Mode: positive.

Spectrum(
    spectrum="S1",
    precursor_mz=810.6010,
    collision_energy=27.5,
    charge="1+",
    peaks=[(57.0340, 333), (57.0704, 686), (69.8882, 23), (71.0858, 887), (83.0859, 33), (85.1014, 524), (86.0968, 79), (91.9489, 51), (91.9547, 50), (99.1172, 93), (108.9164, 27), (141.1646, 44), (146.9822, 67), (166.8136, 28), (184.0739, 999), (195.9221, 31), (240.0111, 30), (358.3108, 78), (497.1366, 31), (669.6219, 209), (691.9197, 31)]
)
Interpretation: Ion C46H85NO8P+, likely [M+H]+ of C46H84NO8P; structure open. Class: Glycerophospholipids. Retention time: 16.2 min.
Peak assignments: 57.0340 C3H5O+ | 57.0704 C4H9+ | 71.0858 C5H11+ | 85.1014 C6H13+ | 86.0968 C5H12N+ | 99.1172 C7H15+ | 141.1646 C10H21+ | 184.0739 C5H15NO4P+ | 358.3108 C24H40NO+ | 669.6219 C45H81O3+ (loss of CH4NO5P)

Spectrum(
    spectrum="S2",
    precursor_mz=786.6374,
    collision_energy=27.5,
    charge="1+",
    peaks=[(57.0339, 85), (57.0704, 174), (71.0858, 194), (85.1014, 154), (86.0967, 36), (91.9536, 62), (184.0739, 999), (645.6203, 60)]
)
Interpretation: The ion is C45H89NO7P+. Class: Glycerophospholipids. Retention time: 16.9 min.
Peak assignments: 57.0339 C3H5O+ | 57.0704 C4H9+ | 71.0858 C5H11+ | 85.1014 C6H13+ | 184.0739 C5H15NO4P+ | 645.6203 C43H81O3+ (loss of C2H8NO4P)

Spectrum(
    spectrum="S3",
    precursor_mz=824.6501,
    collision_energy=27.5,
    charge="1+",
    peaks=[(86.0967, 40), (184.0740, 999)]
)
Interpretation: Ion C48H91NO7P+, likely [M+H]+ of C48H90NO7P; structure open. Class: Glycerophospholipids. Retention time: 14.8 min.
Peak assignments: 184.0740 C5H15NO4P+

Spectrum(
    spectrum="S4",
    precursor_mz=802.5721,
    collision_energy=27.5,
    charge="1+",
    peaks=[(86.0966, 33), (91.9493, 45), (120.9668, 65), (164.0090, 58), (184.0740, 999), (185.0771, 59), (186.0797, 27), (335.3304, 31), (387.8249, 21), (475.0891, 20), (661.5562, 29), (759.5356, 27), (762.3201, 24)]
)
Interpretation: The ion is C45H82NNaO7P+. Class: Glycerophospholipids. Another ion of the same compound would help confirm this. Retention time: 14.8 min.
Peak assignments: 164.0090 C2H8NNaO4P+

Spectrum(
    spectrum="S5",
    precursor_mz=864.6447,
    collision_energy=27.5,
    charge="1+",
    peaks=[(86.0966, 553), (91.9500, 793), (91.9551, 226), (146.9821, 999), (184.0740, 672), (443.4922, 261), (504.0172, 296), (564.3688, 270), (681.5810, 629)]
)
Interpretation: Lipid PC 40:2 (C48H92NO8P, [M+Na]+); chains and positions are not fixed. Another ion of the same compound would help confirm this. Retention time: 15.0 min.
Peak assignments: 86.0966 C5H12N+ | 146.9821 C2H5NaO4P+

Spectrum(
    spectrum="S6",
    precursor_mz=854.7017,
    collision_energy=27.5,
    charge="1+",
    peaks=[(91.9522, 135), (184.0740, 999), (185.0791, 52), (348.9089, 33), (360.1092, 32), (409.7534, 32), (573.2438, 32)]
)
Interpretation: [M+H]+ of PC O-42:3, C50H96NO7P (rule-based lipid annotation). Retention time: 16.4 min.
Peak assignments: 184.0740 C5H15NO4P+

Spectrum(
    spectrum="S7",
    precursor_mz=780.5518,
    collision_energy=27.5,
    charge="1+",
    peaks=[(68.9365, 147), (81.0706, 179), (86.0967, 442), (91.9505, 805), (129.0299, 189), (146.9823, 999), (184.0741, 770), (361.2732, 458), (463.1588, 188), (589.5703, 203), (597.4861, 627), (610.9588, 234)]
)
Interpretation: Lipid PC 34:2 (C42H80NO8P, [M+Na]+); chains and positions are not fixed. Another ion of the same compound would help confirm this. Retention time: 15.0 min.
Peak assignments: 81.0706 C6H9+ | 86.0967 C5H12N+ | 146.9823 C2H5NaO4P+

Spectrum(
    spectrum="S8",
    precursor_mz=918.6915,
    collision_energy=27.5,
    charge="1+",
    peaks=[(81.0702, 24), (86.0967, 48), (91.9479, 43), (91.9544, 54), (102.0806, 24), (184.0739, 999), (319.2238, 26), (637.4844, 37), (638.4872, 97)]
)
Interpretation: Ion C54H97NO8P+, likely [M+H]+ of C54H96NO8P; structure open. Class: Glycerophospholipids. Retention time: 16.7 min.
Peak assignments: 86.0967 C5H12N+ | 184.0739 C5H15NO4P+

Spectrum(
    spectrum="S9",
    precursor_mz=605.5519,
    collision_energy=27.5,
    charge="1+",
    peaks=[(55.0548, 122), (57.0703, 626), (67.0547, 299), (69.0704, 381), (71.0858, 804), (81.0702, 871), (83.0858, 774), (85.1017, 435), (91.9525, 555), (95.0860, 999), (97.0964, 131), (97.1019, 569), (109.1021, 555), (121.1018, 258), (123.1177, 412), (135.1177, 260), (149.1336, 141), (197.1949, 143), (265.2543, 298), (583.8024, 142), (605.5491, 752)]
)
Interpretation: Ion C39H73O4+, likely [M+H-H2O]+ of C39H74O5; structure open. Class: Glycerolipids. Retention time: 16.3 min.
Peak assignments: 55.0548 C4H7+ | 57.0703 C4H9+ | 67.0547 C5H7+ | 69.0704 C5H9+ | 71.0858 C5H11+ | 81.0702 C6H9+ | 83.0858 C6H11+ | 85.1017 C6H13+ | 95.0860 C7H11+ | 97.1019 C7H13+ | 109.1021 C8H13+ | 121.1018 C9H13+ | 123.1177 C9H15+ | 135.1177 C10H15+ | 149.1336 C11H17+ | 265.2543 C18H33O+ | 605.5491 C39H73O4+ (precursor)

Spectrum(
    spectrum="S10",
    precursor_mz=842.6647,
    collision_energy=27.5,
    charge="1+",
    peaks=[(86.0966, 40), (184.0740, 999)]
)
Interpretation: Ion C48H93NO8P+, likely [M+H]+ of C48H92NO8P; structure open. Class: Glycerophospholipids. Retention time: 15.7 min.
Peak assignments: 86.0966 C5H12N+ | 184.0740 C5H15NO4P+

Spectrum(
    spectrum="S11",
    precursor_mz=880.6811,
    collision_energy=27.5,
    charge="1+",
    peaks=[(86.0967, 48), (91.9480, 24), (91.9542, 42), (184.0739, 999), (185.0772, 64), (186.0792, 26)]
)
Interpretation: Formula only (level 4): ion C51H95NO8P+; adduct uncertain. Retention time: 16.3 min.
Peak assignments: 86.0967 C5H12N+ | 184.0739 C5H15NO4P+

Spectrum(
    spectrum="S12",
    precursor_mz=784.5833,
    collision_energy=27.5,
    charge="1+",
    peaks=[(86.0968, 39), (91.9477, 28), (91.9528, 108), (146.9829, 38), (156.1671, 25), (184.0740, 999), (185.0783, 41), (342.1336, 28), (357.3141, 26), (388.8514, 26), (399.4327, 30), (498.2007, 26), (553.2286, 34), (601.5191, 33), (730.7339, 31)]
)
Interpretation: Ion C44H83NO8P+, likely [M+H]+ of C44H82NO8P; structure open. Class: Glycerophospholipids. Retention time: 14.7 min.
Peak assignments: 184.0740 C5H15NO4P+

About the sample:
Sample origin: Mus musculus
Mass spectrometer: Thermo Q Exactive Orbitrap
Material: blood plasma
Medium: control diet
Treatment: vehicle
Sample: sample source: Plasma; diet: ctrl; chromatography: Reversed phase; Thermo Acclaim C30 (150 x 2.1mm,3um)
Project: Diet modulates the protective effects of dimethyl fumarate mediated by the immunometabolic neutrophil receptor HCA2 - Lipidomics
